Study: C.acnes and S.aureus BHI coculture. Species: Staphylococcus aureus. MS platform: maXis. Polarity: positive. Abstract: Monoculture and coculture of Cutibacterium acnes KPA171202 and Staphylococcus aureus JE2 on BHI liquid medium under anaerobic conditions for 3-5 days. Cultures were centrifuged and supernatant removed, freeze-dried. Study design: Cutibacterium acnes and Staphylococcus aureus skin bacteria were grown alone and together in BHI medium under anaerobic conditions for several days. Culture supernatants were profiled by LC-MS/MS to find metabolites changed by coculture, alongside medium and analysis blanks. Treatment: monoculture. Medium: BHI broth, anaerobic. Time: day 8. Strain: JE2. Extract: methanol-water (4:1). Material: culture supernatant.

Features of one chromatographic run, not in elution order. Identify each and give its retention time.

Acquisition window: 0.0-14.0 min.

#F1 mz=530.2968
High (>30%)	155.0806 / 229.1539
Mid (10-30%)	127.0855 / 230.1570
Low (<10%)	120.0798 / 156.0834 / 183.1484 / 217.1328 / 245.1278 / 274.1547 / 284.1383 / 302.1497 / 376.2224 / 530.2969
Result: C27H40N5O6+; most likely C27H39N5O6 as [M+H]+. No structure assigned. Likely class: Polypeptides. (p = 0.98). It comes off at 4.8 min.
Assigned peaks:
m/z 127.0855 C6H11N2O+
m/z 155.0806 C7H11N2O2+
m/z 229.1539 C11H21N2O3+
m/z 284.1383 C16H18N3O2+
m/z 530.2969 precursor
Chance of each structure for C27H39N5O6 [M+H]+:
CCC(C)C(NC(=O)C1CCCN1C(=O)C(Cc1ccccc1)NC(=O)C1CCCN1C(=O)CN)C(=O)O 0.49
CC(C)CC(NC(=O)C1CCCN1C(=O)C(Cc1ccccc1)NC(=O)C1CCCN1C(=O)CN)C(=O)O 0.21
not listed 0.30

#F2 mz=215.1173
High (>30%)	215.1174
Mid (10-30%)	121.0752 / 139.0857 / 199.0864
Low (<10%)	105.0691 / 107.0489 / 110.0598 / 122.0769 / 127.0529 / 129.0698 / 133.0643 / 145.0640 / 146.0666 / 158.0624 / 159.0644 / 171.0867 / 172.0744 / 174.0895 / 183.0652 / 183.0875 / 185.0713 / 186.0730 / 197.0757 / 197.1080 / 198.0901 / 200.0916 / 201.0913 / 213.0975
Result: C13H15N2O+; most likely C13H14N2O as [M+H]+. No structure assigned. (p = 0.97). It comes off at 5.8 min.
Assigned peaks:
m/z 105.0691 C8H9+ loss of C5H6N2O
m/z 107.0489 C7H7O+ loss of C6H8N2
m/z 110.0598 C6H8NO+ loss of C7H7N
m/z 121.0752 C7H9N2+ loss of C6H6O
m/z 127.0529 C10H7+ loss of C3H8N2O
m/z 129.0698 C10H9+ loss of C3H6N2O
m/z 133.0643 C9H9O+ loss of C4H6N2
m/z 139.0857 C7H11N2O+ loss of C6H4
m/z 145.0640 C10H9O+ loss of C3H6N2
m/z 172.0744 C11H10NO+ loss of C2H5N
m/z 198.0901 C13H12NO+ loss of NH3
m/z 199.0864 C12H11N2O+ loss of CH4
m/z 215.1174 precursor

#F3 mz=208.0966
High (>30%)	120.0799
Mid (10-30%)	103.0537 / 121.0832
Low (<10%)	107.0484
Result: N-acetylphenylalanine, C11H13NO3, [M+H]+, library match (level 2). SMILES OC(=O)C(Cc1ccccc1)NC(C)=O A positional isomer or stereoisomer could give the same spectrum. It comes off at 5.8 min.
Assigned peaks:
m/z 103.0537 C8H7+ loss of C3H7NO3
m/z 107.0484 C7H7O+ loss of C4H7NO2
m/z 120.0799 C8H10N+ phenylalanine immonium

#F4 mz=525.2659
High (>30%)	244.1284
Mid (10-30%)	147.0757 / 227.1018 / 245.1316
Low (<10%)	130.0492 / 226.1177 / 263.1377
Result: The ion is C23H37N6O8+. Likely class: Polypeptides. (p = 0.94). It comes off at 4.7 min.
Assigned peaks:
m/z 130.0492 C5H8NO3+
m/z 147.0757 C5H11N2O3+
m/z 227.1018 C10H15N2O4+
m/z 244.1284 C10H18N3O4+

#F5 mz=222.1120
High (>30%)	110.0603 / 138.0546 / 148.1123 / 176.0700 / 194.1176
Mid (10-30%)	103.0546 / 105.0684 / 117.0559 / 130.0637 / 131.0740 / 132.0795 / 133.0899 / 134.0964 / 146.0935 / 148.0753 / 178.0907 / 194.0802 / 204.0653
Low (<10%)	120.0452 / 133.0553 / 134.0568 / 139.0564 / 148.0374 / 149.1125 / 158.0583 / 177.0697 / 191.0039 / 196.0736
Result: C12H16NO3+; most likely C12H15NO3 as [M+H]+. No structure assigned. (p = 0.97). It comes off at 6.6 min.
Assigned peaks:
m/z 103.0546 C8H7+ loss of C4H9NO3
m/z 105.0684 C8H9+ loss of C4H7NO3
m/z 110.0603 C6H8NO+ loss of C6H8O2
m/z 117.0559 C8H7N+•
m/z 130.0637 C9H8N+ loss of C3H8O3
m/z 132.0795 C9H10N+ loss of C3H6O3
m/z 134.0964 C9H12N+ loss of C3H4O3
m/z 138.0546 C7H8NO2+ loss of C5H8O
m/z 148.0753 C9H10NO+ loss of C3H6O2
m/z 148.1123 C10H14N+ loss of C2H2O3
m/z 176.0700 C10H10NO2+ loss of C2H6O
m/z 194.0802 C10H12NO3+ loss of C2H4
m/z 194.1176 C11H16NO2+ loss of CO

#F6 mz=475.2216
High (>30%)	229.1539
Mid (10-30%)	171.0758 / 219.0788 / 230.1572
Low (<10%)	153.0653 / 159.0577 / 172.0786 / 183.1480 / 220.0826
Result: The ion is C20H35N4O7S+. (p = 1.00). It comes off at 4.5 min.
Assigned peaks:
m/z 153.0653 C7H9N2O2+
m/z 171.0758 C7H11N2O3+
m/z 183.1480 C10H19N2O+
m/z 229.1539 C11H21N2O3+

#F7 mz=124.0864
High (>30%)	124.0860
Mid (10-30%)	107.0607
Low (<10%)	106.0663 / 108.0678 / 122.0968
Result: C6H10N3+; most likely C6H9N3 as [M+H]+. No structure assigned. (p = 0.97). It comes off at 13.1 min.
Assigned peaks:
m/z 107.0607 C6H7N2+ loss of NH3
m/z 124.0860 precursor
Chance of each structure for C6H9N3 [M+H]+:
benzene-1,3,5-triamine, Nc1cc(N)cc(N)c1 0.26
benzene-1,2,4-triamine, Nc1ccc(N)c(N)c1 0.12
benzene-1,2,3-triamine, Nc1cccc(N)c1N 0.05
2-amino-4,6-dimethylpyrimidine, Cc1cc(C)nc(N)n1 0.04
2,5-dimethylpyrimidin-4-amine, Cc1ncc(C)c(N)n1 0.04
not listed 0.49

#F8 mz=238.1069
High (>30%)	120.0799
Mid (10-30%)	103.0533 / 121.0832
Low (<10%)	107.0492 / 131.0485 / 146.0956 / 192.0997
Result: Best structure, with high confidence: N-lactoyl-phenylalanine, CC(O)C(=O)NC(Cc1ccccc1)C(=O)O (C12H15NO4, [M+H]+). Likely class: Carboxylic acids and derivatives. (p = 0.92). It comes off at 6.1 min.
Assigned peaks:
m/z 103.0533 C8H7+ loss of C4H9NO4
m/z 120.0799 C8H10N+ phenylalanine immonium
m/z 146.0956 C10H12N+ loss of C2H4O4
Chance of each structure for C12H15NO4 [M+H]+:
N-lactoyl-phenylalanine, CC(O)C(=O)NC(Cc1ccccc1)C(=O)O 0.92
not listed 0.08

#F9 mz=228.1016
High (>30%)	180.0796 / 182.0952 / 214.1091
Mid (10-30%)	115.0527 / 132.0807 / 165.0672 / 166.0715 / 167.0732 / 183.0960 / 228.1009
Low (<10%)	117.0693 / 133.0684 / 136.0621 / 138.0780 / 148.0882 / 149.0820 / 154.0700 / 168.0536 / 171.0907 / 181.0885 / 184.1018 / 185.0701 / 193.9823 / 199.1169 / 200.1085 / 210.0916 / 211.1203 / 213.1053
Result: C14H14NO2+; most likely C14H13NO2 as [M+H]+. No structure assigned. (p = 0.95). It comes off at 6.9 min.
Assigned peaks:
m/z 115.0527 C9H7+ loss of C5H7NO2
m/z 132.0807 C9H10N+ loss of C5H4O2
m/z 167.0732 C12H9N+•
m/z 180.0796 C13H10N+ loss of CH4O2
m/z 182.0952 C13H12N+ loss of CH2O2
m/z 228.1009 precursor
Chance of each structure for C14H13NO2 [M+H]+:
2-(2-anilinophenyl)acetic acid, O=C(O)Cc1ccccc1Nc1ccccc1 0.42
1,2,3,4-tetrahydrobenzo[f]quinoline-3-carboxylic acid, O=C(O)C1CCc2c(ccc3ccccc23)N1 0.05
not listed 0.53

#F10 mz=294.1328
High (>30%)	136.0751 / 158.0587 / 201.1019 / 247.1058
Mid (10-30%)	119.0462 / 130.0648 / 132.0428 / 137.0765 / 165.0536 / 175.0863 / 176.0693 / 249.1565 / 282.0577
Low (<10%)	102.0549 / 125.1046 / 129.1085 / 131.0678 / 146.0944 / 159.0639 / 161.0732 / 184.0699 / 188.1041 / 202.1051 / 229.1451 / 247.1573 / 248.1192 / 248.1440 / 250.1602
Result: The ion is C15H20NO5+. (p = 0.91). It comes off at 7.4 min.
Assigned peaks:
m/z 102.0549 C4H8NO2+ loss of C11H12O3
m/z 130.0648 C9H8N+ loss of C6H12O5
m/z 132.0428 C8H6NO+ loss of C7H14O4
m/z 136.0751 C8H10NO+ loss of C7H10O4
m/z 158.0587 C10H8NO+ loss of C5H12O4
m/z 165.0536 C9H9O3+ loss of C6H11NO2
m/z 176.0693 C10H10NO2+ loss of C5H10O3

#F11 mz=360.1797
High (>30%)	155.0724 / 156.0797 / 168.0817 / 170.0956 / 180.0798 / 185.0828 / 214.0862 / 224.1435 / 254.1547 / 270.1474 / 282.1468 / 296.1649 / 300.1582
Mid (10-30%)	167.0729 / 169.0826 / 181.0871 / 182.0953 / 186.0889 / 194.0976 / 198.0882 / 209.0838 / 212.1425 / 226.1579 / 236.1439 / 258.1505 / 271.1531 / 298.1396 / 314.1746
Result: C20H26NO5+; most likely C20H25NO5 as [M+H]+. No structure assigned. (p = 0.91). It comes off at 7.4 min.
Assigned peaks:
m/z 155.0724 C11H9N+•
m/z 156.0797 C11H10N+
m/z 167.0729 C12H9N+•
m/z 170.0956 C12H12N+ loss of C8H14O5
m/z 180.0798 C13H10N+ loss of C7H16O5
m/z 181.0871 C13H11N+•
m/z 182.0953 C13H12N+ loss of C7H14O5
m/z 185.0828 C12H11NO+•
m/z 198.0882 C10H14O4+•
m/z 212.1425 C15H18N+ loss of C5H8O5
m/z 214.0862 C13H12NO2+ loss of C7H14O3
m/z 226.1579 C16H20N+ loss of C4H6O5
m/z 270.1474 C17H20NO2+ loss of C3H6O3
m/z 282.1468 C18H20NO2+ loss of C2H6O3
m/z 300.1582 C18H22NO3+ loss of C2H4O2
m/z 314.1746 C19H24NO3+ loss of CH2O2

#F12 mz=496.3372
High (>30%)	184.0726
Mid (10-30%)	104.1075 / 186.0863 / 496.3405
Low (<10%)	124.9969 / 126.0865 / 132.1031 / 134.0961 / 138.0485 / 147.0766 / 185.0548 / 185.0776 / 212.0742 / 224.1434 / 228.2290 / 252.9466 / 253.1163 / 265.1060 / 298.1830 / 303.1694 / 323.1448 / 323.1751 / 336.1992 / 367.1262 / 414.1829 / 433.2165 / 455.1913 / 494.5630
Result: lysophosphatidylcholine; LPC 16:0; C24H50NO7P; [M+H]+. The spectrum gives chain length, not branching or attachment site. It comes off at 8.9 min.
Assigned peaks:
m/z 104.1075 C5H14NO+
m/z 134.0961 C9H12N+
m/z 184.0726 C5H15NO4P+
m/z 224.1434 C16H18N+
m/z 496.3405 precursor

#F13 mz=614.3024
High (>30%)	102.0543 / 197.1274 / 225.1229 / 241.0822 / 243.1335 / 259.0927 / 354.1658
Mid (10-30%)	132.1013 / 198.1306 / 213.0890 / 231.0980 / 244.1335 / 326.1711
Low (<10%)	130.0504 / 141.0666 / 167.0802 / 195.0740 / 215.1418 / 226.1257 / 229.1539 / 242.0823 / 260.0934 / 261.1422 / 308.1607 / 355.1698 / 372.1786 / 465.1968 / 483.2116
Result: The ion is C27H44N5O11+. (p = 0.91). It comes off at 6.0 min.
Assigned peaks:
m/z 102.0543 C4H8NO2+
m/z 132.1013 C6H14NO2+
m/z 167.0802 C8H11N2O2+
m/z 197.1274 C10H17N2O2+
m/z 213.0890 C12H11N3O+•
m/z 225.1229 C11H17N2O3+
m/z 229.1539 C11H21N2O3+
m/z 243.1335 C11H19N2O4+
m/z 372.1786 C21H26NO5+
m/z 483.2116 C26H31N2O7+ loss of CH13N3O4

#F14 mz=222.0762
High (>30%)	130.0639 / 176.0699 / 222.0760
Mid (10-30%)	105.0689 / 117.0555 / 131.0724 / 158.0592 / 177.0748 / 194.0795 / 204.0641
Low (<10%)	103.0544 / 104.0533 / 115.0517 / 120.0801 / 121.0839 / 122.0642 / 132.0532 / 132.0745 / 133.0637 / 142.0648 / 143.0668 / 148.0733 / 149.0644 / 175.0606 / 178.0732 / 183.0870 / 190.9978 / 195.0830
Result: C11H12NO4+; most likely C11H11NO4 as [M+H]+. No structure assigned. (p = 0.94). It comes off at 7.1 min.
Assigned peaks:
m/z 103.0544 C8H7+ loss of C3H5NO4
m/z 105.0689 C8H9+ loss of C3H3NO4
m/z 120.0801 C8H10N+ loss of C3H2O4
m/z 130.0639 C9H8N+ loss of C2H4O4
m/z 131.0724 C9H9N+•
m/z 133.0637 C9H9O+ loss of C2H3NO3
m/z 142.0648 C10H8N+ loss of CH4O4
m/z 158.0592 C10H8NO+ loss of CH2O2 + H2O
m/z 176.0699 C10H10NO2+ loss of CH2O2
m/z 194.0795 C10H12NO3+ loss of CO
m/z 204.0641 C11H10NO3+ loss of H2O
m/z 222.0760 precursor
